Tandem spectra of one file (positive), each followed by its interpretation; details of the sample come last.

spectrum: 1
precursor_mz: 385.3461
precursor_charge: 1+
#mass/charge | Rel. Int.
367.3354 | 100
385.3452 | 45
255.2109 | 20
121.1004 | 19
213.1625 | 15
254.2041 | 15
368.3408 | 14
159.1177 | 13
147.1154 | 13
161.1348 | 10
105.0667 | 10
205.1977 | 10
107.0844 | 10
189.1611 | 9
C27H45O+; most likely C27H44O as [M+H]+. No structure assigned. Likely class: Steroids and steroid derivatives. Confidence 0.90. RT 463 s.
Peak formulas, by exact mass: 121.1004 = C9H13+; 213.1625 = C16H21+; 254.2041 = C19H26+•; 255.2109 = C19H27+; 367.3354 = C27H43+ loss of H2O; 385.3452 = C27H45O+ (precursor)

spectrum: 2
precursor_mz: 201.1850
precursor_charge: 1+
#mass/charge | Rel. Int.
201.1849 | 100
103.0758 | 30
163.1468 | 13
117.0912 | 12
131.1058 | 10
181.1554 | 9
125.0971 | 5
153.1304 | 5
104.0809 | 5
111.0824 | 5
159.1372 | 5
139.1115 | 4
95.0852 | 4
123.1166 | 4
C12H25O2+; most likely C12H24O2 as [M+H]+. No structure assigned. Likely class: Fatty Acyls. Confidence 0.94. RT 463 s.
Peak formulas, by exact mass: 95.0852 = C7H11+; 103.0758 = C5H11O2+ loss of C7H14; 117.0912 = C6H13O2+ loss of C6H12; 123.1166 = C9H15+ loss of C3H10O2; 131.1058 = C7H15O2+ loss of C5H10; 139.1115 = C9H15O+ loss of C3H10O; 159.1372 = C9H19O2+ loss of C3H6; 201.1849 = C12H25O2+ (precursor)
Possible structures for C12H24O2 [M+H]+ (probability): 0.13 Methyl undecanoate, CCCCCCCCCCC(=O)OC; 0.09 Dodecanoic acid, CCCCCCCCCCCC(=O)O; 0.78 other

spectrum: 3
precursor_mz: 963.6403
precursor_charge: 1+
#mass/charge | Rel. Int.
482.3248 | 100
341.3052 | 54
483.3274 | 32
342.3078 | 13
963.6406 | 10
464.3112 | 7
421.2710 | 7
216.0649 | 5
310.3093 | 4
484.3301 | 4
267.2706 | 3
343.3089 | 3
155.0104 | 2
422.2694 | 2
Ion formula C46H97N2O14P2+; adduct and structure open. Confidence 0.95. RT 470 s.
Peak formulas, by exact mass: 216.0649 = C12H10NO3+; 310.3093 = C20H40NO+; 341.3052 = C21H41O3+; 464.3112 = C23H47NO6P+; 963.6406 = C46H97N2O14P2+ (precursor)

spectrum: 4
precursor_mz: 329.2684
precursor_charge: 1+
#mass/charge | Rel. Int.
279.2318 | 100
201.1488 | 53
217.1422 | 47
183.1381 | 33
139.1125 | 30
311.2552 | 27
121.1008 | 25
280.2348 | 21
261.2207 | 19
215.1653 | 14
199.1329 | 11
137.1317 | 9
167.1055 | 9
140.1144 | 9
Ion formula C19H37O4+; adduct and structure open. Confidence 0.95. RT 474 s.
Peak formulas, by exact mass: 121.1008 = C9H13+; 137.1317 = C10H17+; 139.1125 = C9H15O+; 167.1055 = C10H15O2+; 183.1381 = C11H19O2+; 199.1329 = C11H19O3+; 201.1488 = C11H21O3+; 217.1422 = C11H21O4+; 261.2207 = C18H29O+ loss of CH8O3; 279.2318 = C18H31O2+ loss of CH6O2
Possible structures for C19H36O4 [M+H]+ (probability): 0.16 methyl 7-[3-(1-hydroxynonyl)oxiran-2-yl]heptanoate, CCCCCCCCC(O)C1OC1CCCCCCC(=O)OC; 0.07 methyl 8-[5-(1-hydroxyhexyl)oxolan-2-yl]octanoate, CCCCCC(O)C1CCC(CCCCCCCC(=O)OC)O1; 0.06 methyl 9-hydroxy-9-(5-pentyloxolan-2-yl)nonanoate, CCCCCC1CCC(C(O)CCCCCCCC(=O)OC)O1; 0.71 other

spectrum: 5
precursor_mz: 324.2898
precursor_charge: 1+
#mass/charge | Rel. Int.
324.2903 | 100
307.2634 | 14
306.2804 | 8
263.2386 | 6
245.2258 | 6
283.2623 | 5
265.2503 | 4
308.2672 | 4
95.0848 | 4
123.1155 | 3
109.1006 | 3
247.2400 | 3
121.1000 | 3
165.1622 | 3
Ion formula C20H38NO2+; adduct and structure open. Confidence 1.00. RT 483 s.
Peak formulas, by exact mass: 95.0848 = C7H11+; 109.1006 = C8H13+; 121.1000 = C9H13+; 245.2258 = C18H29+ loss of C2H9NO2; 283.2623 = C18H35O2+ loss of C2H3N; 306.2804 = C20H36NO+ loss of H2O; 307.2634 = C20H35O2+ loss of NH3; 324.2903 = C20H38NO2+ (precursor)

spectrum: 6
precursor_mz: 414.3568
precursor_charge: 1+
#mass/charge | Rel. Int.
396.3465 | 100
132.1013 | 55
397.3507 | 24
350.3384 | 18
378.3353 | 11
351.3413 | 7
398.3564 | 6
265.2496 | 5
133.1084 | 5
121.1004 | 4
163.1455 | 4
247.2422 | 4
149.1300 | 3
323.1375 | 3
Ion formula C24H48NO4+; adduct and structure open. Confidence 1.00. RT 496 s.
Peak formulas, by exact mass: 121.1004 = C9H13+; 132.1013 = C6H14NO2+; 378.3353 = C24H44NO2+ loss of 2 H2O; 396.3465 = C24H46NO3+ loss of H2O

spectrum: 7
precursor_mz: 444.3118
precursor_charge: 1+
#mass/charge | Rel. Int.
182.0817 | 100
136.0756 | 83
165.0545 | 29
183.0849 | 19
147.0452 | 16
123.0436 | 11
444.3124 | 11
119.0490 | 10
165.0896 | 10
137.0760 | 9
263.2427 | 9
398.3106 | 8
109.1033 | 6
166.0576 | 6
[M+H]+ of FA 18:2 amide of tyrosine, C27H41NO4; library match, given at the level the spectrum supports. Belongs to N-acyl amide. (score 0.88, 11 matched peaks). RT 501 s.
Peak formulas, by exact mass: 119.0490 = C8H7O+; 123.0436 = C7H7O2+; 136.0756 = C8H10NO+; 165.0545 = C9H9O3+; 182.0817 = C9H12NO3+; 444.3124 = C27H42NO4+ (precursor)

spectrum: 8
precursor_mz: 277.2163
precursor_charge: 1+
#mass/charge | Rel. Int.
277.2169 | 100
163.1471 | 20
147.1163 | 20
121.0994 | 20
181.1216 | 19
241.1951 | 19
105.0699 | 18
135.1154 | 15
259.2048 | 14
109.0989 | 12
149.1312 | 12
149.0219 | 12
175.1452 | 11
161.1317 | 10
Ion formula C18H29O2+; adduct and structure open. Confidence 1.00. RT 501 s.
Peak formulas, by exact mass: 105.0699 = C8H9+; 147.1163 = C11H15+; 161.1317 = C12H17+; 163.1471 = C12H19+; 181.1216 = C11H17O2+ loss of C7H12; 241.1951 = C18H25+ loss of 2 H2O; 259.2048 = C18H27O+ loss of H2O; 277.2169 = C18H29O2+ (precursor)

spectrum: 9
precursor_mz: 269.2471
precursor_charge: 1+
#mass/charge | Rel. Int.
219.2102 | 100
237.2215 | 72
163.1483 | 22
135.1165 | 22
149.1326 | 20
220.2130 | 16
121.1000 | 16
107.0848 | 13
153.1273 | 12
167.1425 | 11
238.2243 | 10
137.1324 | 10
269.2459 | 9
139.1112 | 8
Ion formula C17H33O2+; adduct and structure open. Confidence 1.00. RT 508 s.
Peak formulas, by exact mass: 107.0848 = C8H11+; 121.1000 = C9H13+; 135.1165 = C10H15+; 137.1324 = C10H17+; 139.1112 = C9H15O+; 153.1273 = C10H17O+; 167.1425 = C11H19O+; 219.2102 = C16H27+ loss of CH6O2; 237.2215 = C16H29O+ loss of CH4O; 269.2459 = C17H33O2+ (precursor)

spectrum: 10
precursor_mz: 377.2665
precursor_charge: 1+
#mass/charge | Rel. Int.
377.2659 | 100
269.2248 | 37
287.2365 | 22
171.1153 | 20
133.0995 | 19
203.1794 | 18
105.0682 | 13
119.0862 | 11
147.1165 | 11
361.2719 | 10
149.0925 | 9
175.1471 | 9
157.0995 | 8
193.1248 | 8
[M+Na]+ of MG 18:2, C21H38O4. Another ion of the same compound would help confirm this. Confidence 0.91. RT 515 s.
Peak formulas, by exact mass: 119.0862 = C9H11+; 147.1165 = C11H15+; 149.0925 = C8H14NaO+; 175.1471 = C13H19+; 203.1794 = C15H23+; 287.2365 = C20H31O+ loss of CH7NaO3; 377.2659 = C21H38NaO4+ (precursor)

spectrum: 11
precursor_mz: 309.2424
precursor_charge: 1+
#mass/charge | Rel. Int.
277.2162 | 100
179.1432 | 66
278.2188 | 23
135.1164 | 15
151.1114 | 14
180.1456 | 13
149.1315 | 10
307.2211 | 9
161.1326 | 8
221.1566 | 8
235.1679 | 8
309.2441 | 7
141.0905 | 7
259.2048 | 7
Ion formula C19H33O3+; adduct and structure open. Confidence 1.00. RT 533 s.
Peak formulas, by exact mass: 135.1164 = C10H15+; 141.0905 = C8H13O2+; 149.1315 = C11H17+; 151.1114 = C10H15O+; 161.1326 = C12H17+; 179.1432 = C12H19O+; 235.1679 = C15H23O2+ loss of C4H10O; 259.2048 = C18H27O+ loss of CH6O2; 277.2162 = C18H29O2+ loss of CH4O; 309.2441 = C19H33O3+ (precursor)

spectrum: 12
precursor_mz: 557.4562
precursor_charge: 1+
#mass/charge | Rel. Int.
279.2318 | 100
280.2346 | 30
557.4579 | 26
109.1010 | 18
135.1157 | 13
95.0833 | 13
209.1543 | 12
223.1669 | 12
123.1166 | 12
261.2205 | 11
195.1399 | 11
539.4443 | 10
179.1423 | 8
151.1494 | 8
Ion formula C36H61O4+; adduct and structure open. Likely class: Fatty Acyls. Confidence 1.00. RT 533 s.
Peak formulas, by exact mass: 109.1010 = C8H13+; 123.1166 = C9H15+; 135.1157 = C10H15+; 179.1423 = C12H19O+; 209.1543 = C13H21O2+; 261.2205 = C18H29O+; 279.2318 = C18H31O2+; 539.4443 = C36H59O3+ loss of H2O; 557.4579 = C36H61O4+ (precursor)

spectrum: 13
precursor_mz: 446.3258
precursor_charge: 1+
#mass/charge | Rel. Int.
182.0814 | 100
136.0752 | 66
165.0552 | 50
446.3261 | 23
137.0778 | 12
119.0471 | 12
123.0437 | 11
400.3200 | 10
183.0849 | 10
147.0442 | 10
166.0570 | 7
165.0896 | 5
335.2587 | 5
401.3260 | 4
Ion formula C27H44NO4+; adduct and structure open. Likely class: Carboxylic acids and derivatives. Confidence 1.00. RT 537 s.
Peak formulas, by exact mass: 123.0437 = C7H7O2+; 136.0752 = C8H10NO+; 147.0442 = C9H7O2+; 165.0552 = C9H9O3+; 182.0814 = C9H12NO3+; 335.2587 = C21H35O3+; 400.3200 = C26H42NO2+ loss of CH2O2; 446.3261 = C27H44NO4+ (precursor)

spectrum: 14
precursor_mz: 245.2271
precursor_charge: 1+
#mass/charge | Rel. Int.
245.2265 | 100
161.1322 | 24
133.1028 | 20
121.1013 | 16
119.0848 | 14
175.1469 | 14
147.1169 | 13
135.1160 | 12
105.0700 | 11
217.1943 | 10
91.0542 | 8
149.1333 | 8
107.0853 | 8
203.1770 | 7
Ion formula C18H29+; adduct and structure open. Confidence 1.00. RT 538 s.
Peak formulas, by exact mass: 91.0542 = C7H7+; 105.0700 = C8H9+; 107.0853 = C8H11+; 119.0848 = C9H11+; 121.1013 = C9H13+; 135.1160 = C10H15+; 147.1169 = C11H15+ loss of C7H14; 161.1322 = C12H17+ loss of C6H12; 175.1469 = C13H19+ loss of C5H10; 217.1943 = C16H25+ loss of C2H4; 245.2265 = C18H29+ (precursor)
Possible structures for C18H30O [M+H-H2O]+ (probability): 0.44 octadeca-7,9,12,15-tetraen-6-ol, CCC=CCC=CCC=CC=CC(O)CCCCC; 0.06 octadeca-3,6,10,12-tetraen-9-ol, CCC=CCC=CCC(O)C=CC=CCCCCC; 0.04 octadeca-4,6,9,12-tetraen-3-ol, CCCCCC=CCC=CCC=CC=CC(O)CC; 0.46 other

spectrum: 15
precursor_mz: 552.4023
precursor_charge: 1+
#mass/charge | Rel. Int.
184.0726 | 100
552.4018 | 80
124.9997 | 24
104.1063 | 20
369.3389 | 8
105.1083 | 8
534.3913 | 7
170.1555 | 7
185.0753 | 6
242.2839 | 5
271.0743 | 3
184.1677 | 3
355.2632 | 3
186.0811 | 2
[M+H]+ of LPC 20:0, C28H58NO7P (rule-based lipid annotation). RT 541 s.
Peak formulas, by exact mass: 104.1063 = C5H14NO+; 124.9997 = C2H6O4P+; 184.0726 = C5H15NO4P+; 242.2839 = C16H36N+; 534.3913 = C28H57NO6P+ loss of H2O; 552.4018 = C28H59NO7P+ (precursor)

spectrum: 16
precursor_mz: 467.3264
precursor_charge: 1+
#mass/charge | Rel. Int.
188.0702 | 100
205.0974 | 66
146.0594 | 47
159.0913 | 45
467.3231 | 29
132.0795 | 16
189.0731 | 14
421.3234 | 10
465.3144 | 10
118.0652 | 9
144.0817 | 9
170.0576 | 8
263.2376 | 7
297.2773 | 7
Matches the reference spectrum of FA 18:2 amide of tryptophan: C29H42N2O3, ion [M+H]+. RT 548 s.
Peak formulas, by exact mass: 118.0652 = C8H8N+; 146.0594 = C9H8NO+; 159.0913 = C10H11N2+; 188.0702 = C11H10NO2+; 205.0974 = C11H13N2O2+; 467.3231 = C29H43N2O3+ (precursor)

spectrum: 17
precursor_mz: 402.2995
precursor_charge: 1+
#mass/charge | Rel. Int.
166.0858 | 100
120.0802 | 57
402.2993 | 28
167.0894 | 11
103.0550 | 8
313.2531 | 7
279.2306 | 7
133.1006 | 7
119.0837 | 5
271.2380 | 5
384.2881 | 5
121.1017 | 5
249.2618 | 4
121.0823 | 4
Level 3: C25H39NO3 | [M+H]+ | FA 16:1 amide of phenylalanine or isomer. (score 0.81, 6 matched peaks). RT 550 s.
Peak formulas, by exact mass: 103.0550 = C8H7+; 120.0802 = C8H10N+; 121.1017 = C9H13+; 166.0858 = C9H12NO2+; 402.2993 = C25H40NO3+ (precursor)

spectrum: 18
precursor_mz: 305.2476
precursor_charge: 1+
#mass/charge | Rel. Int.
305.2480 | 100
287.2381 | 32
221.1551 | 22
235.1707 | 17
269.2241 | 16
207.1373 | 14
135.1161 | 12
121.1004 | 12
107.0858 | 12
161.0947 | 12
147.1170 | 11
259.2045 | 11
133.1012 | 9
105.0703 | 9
Ion formula C20H33O2+; adduct and structure open. Confidence 1.00. RT 560 s.
Peak formulas, by exact mass: 105.0703 = C8H9+; 107.0858 = C8H11+; 121.1004 = C9H13+; 133.1012 = C10H13+; 135.1161 = C10H15+; 147.1170 = C11H15+; 207.1373 = C13H19O2+ loss of C7H14; 259.2045 = C18H27O+ loss of C2H6O; 287.2381 = C20H31O+ loss of H2O; 305.2480 = C20H33O2+ (precursor)

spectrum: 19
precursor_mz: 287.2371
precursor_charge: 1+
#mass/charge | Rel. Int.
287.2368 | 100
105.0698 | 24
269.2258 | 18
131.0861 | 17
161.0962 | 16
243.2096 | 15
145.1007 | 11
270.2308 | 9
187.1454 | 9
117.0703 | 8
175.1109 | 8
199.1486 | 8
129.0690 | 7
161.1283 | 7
Ion formula C20H31O+; adduct and structure open. Confidence 1.00. RT 562 s.
Peak formulas, by exact mass: 105.0698 = C8H9+; 117.0703 = C9H9+; 129.0690 = C10H9+; 131.0861 = C10H11+; 145.1007 = C11H13+; 161.0962 = C11H13O+; 175.1109 = C12H15O+; 199.1486 = C15H19+ loss of C5H12O; 243.2096 = C18H27+ loss of C2H4O; 269.2258 = C20H29+ loss of H2O; 287.2368 = C20H31O+ (precursor)

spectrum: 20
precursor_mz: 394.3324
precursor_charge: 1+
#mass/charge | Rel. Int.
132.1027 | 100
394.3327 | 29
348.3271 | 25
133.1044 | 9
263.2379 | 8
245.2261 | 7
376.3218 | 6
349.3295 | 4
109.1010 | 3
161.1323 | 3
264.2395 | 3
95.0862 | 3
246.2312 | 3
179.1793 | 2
Ion formula C24H44NO3+; adduct and structure open. Likely class: Carboxylic acids and derivatives. Confidence 1.00. RT 566 s.
Peak formulas, by exact mass: 132.1027 = C6H14NO2+; 245.2261 = C18H29+; 263.2379 = C18H31O+; 348.3271 = C23H42NO+ loss of CH2O2; 376.3218 = C24H42NO2+ loss of H2O; 394.3327 = C24H44NO3+ (precursor)

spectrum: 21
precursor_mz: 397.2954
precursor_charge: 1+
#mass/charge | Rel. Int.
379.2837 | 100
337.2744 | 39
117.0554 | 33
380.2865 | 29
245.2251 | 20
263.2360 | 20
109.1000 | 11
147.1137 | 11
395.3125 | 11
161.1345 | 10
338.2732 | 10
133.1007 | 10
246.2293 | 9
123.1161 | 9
Ion formula probably C23H41O5+. RT 582 s.
Peak formulas, by exact mass: 109.1000 = C8H13+; 117.0554 = C5H9O3+; 123.1161 = C9H15+; 133.1007 = C10H13+; 245.2251 = C18H29+; 263.2360 = C18H31O+; 337.2744 = C21H37O3+ loss of C2H4O2; 379.2837 = C23H39O4+ loss of H2O

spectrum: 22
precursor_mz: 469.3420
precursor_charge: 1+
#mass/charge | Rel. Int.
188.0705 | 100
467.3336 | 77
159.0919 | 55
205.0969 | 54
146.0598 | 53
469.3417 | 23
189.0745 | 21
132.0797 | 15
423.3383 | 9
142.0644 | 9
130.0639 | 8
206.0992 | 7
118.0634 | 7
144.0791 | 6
C29H45N2O3+; most likely C29H44N2O3 as [M+H]+. No structure assigned. Likely class: Carboxylic acids and derivatives. Confidence 0.95. RT 583 s.
Peak formulas, by exact mass: 132.0797 = C9H10N+; 142.0644 = C10H8N+; 146.0598 = C9H8NO+; 159.0919 = C10H11N2+; 188.0705 = C11H10NO2+; 205.0969 = C11H13N2O2+; 423.3383 = C28H43N2O+ loss of CH2O2; 469.3417 = C29H45N2O3+ (precursor)

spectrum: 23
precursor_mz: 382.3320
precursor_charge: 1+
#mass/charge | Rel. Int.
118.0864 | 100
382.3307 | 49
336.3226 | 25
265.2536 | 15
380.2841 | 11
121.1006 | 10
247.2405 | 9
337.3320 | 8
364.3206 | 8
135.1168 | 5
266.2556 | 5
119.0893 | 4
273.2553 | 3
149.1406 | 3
Ion formula C23H44NO3+; adduct and structure open. Likely class: Carboxylic acids and derivatives. Confidence 1.00. RT 586 s.
Peak formulas, by exact mass: 118.0864 = C5H12NO2+; 121.1006 = C9H13+; 135.1168 = C10H15+; 247.2405 = C18H31+; 265.2536 = C18H33O+; 364.3206 = C23H42NO2+ loss of H2O; 382.3307 = C23H44NO3+ (precursor)

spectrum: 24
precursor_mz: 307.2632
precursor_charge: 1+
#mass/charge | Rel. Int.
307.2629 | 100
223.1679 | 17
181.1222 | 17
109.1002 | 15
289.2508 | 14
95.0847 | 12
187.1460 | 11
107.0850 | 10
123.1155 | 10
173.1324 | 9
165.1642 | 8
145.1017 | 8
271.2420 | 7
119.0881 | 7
Ion formula C20H35O2+; adduct and structure open. Confidence 1.00. RT 586 s.
Peak formulas, by exact mass: 95.0847 = C7H11+; 107.0850 = C8H11+; 109.1002 = C8H13+; 145.1017 = C11H13+; 165.1642 = C12H21+; 181.1222 = C11H17O2+; 223.1679 = C14H23O2+ loss of C6H12; 271.2420 = C20H31+ loss of 2 H2O; 289.2508 = C20H33O+ loss of H2O; 307.2629 = C20H35O2+ (precursor)

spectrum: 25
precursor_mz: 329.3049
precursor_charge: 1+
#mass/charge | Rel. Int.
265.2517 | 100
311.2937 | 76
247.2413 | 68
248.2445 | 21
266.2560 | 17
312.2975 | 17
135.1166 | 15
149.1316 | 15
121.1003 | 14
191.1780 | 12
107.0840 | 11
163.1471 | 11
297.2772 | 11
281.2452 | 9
Level 3: related to the [M+H]+ ion of Methyl 12-hydroxyoctadecanoate, CCCCCCC(O)CCCCCCCCCCC(=O)OC, with +CH2 (+14.0157 Da). Ion C20H41O3+, neutral C20H40O3. Reads as one more CH2 (methylated form or homolog). The scaffold is a hypothesis. RT 599 s.
Peak formulas, by exact mass: 121.1003 = C9H13+; 135.1166 = C10H15+; 149.1316 = C11H17+; 163.1471 = C12H19+; 247.2413 = C18H31+ loss of C2H10O3; 265.2517 = C18H33O+ loss of C2H8O2; 297.2772 = C19H37O2+ loss of CH4O; 311.2937 = C20H39O2+ loss of H2O

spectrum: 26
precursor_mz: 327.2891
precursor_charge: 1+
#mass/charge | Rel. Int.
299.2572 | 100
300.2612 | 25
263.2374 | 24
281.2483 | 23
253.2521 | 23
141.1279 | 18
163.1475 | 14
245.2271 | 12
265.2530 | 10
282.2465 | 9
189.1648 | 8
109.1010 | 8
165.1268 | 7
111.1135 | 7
C20H39O3+; most likely C20H38O3 as [M+H]+. No structure assigned. Confidence 0.94. RT 613 s.
Peak formulas, by exact mass: 109.1010 = C8H13+; 141.1279 = C9H17O+; 163.1475 = C12H19+; 165.1268 = C11H17O+; 245.2271 = C18H29+ loss of C2H10O3; 253.2521 = C17H33O+ loss of C3H6O2; 263.2374 = C18H31O+ loss of C2H8O2; 265.2530 = C18H33O+ loss of C2H6O2; 281.2483 = C18H33O2+ loss of C2H6O; 299.2572 = C18H35O3+ loss of C2H4
Possible structures for C20H38O3 [M+H]+ (probability): 0.25 ethyl 10-oxooctadecanoate, CCCCCCCCC(=O)CCCCCCCCC(=O)OCC; 0.75 other

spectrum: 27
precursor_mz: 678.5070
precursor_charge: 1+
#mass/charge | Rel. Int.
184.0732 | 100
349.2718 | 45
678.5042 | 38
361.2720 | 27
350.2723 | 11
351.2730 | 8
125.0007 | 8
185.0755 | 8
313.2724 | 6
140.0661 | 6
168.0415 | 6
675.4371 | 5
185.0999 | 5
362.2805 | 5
PC 28:0, C36H72NO8P, [M+H]+; phosphatidylcholine by its class-specific fragments. RT 613 s.
Peak formulas, by exact mass: 168.0415 = C4H11NO4P+; 184.0732 = C5H15NO4P+; 313.2724 = C19H37O3+; 349.2718 = C22H37O3+; 361.2720 = C23H37O3+; 362.2805 = C19H41NO3P+; 678.5042 = C36H73NO8P+ (precursor)

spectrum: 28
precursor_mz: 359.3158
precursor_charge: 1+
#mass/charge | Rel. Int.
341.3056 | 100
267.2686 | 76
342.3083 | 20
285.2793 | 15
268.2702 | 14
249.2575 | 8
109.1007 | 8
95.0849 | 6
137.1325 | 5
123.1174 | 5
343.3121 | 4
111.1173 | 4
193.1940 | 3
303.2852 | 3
Ion formula C21H43O4+; adduct and structure open. Confidence 1.00. RT 616 s.
Peak formulas, by exact mass: 95.0849 = C7H11+; 109.1007 = C8H13+; 123.1174 = C9H15+; 137.1325 = C10H17+; 249.2575 = C18H33+; 267.2686 = C18H35O+ loss of C3H8O3; 285.2793 = C18H37O2+ loss of C3H6O2; 341.3056 = C21H41O3+ loss of H2O

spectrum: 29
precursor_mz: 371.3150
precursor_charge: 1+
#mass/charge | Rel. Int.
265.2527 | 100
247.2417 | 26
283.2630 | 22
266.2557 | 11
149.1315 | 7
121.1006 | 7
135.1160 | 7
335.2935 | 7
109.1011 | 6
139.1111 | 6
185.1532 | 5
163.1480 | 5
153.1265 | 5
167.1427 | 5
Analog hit: FA 18:1 | [M+H]+ | delta +88.0524 | +C4H8O2. Likely C22H42O4, observed as [M+H]+. The formula is firmer than the structure. RT 619 s.
Peak formulas, by exact mass: 109.1011 = C8H13+; 121.1006 = C9H13+; 135.1160 = C10H15+; 139.1111 = C9H15O+; 149.1315 = C11H17+; 153.1265 = C10H17O+; 163.1480 = C12H19+; 167.1427 = C11H19O+; 185.1532 = C11H21O2+; 265.2527 = C18H33O+; 335.2935 = C22H39O2+ loss of 2 H2O

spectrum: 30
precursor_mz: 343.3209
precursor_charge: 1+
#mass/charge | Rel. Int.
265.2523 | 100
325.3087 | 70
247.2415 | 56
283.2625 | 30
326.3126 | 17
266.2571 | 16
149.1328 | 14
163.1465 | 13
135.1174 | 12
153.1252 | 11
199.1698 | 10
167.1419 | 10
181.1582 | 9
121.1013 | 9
C21H43O3+; most likely C21H42O3 as [M+H]+. No structure assigned. Confidence 0.97. RT 625 s.
Peak formulas, by exact mass: 121.1013 = C9H13+; 135.1174 = C10H15+; 149.1328 = C11H17+; 167.1419 = C11H19O+; 181.1582 = C12H21O+; 199.1698 = C12H23O2+; 247.2415 = C18H31+ loss of C3H12O3; 265.2523 = C18H33O+ loss of C3H10O2; 283.2625 = C18H35O2+ loss of C3H8O; 325.3087 = C21H41O2+ loss of H2O

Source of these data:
Species: Homo sapiens
Acquired on: maXis
Study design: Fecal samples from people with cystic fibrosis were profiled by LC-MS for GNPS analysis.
Clinical group: cystic fibrosis
Material: feces
Project: CF Fecal study
MassIVE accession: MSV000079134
